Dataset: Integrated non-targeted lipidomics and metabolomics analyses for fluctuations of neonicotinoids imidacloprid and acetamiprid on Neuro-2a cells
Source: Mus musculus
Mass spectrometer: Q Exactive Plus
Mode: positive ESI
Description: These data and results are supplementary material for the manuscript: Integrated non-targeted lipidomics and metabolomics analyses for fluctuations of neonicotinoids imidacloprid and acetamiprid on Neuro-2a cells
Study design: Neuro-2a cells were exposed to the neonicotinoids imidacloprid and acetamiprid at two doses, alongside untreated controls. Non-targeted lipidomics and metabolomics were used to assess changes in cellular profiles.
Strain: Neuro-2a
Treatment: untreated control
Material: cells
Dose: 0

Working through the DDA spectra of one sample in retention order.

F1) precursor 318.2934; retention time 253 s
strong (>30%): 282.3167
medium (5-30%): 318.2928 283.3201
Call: Likely formula C19H40ClN ([M+H]+, ion C19H41ClN+).

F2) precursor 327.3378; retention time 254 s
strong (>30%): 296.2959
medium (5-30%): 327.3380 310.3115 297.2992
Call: Main product ions: 310.3115 C20H40NO+, 296.2959 C19H38NO+. Likely formula C20H42N2O ([M+H]+, ion C20H43N2O+).
Chance of each structure for C20H42N2O [M+H]+: N-[3-(methylamino)propyl]hexadecanamide, CCCCCCCCCCCCCCCC(=O)NCCCNC 29%; other 71%

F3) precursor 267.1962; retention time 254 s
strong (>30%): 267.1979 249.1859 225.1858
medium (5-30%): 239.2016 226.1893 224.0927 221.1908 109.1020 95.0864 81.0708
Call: Assigned ions: 249.1859 C16H25O2+, 225.1858 C14H25O2+, 221.1908 C15H25O+. The ion is C16H27O3+.

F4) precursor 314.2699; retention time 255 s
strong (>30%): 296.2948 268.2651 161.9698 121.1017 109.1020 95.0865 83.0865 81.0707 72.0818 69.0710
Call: Fragments: 268.2651 C17H34NO+, 121.1017 C9H13+, 109.1020 C8H13+, 95.0865 C7H11+, 83.0865 C6H11+, 81.0707 C6H9+. The ion is C18H36NO3+.

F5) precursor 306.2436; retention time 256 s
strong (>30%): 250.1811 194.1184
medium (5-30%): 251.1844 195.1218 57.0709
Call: Fragments: 250.1811 C15H24NO2+, 194.1184 C11H16NO2+, 57.0709 C4H9+. The ion is C19H32NO2+.
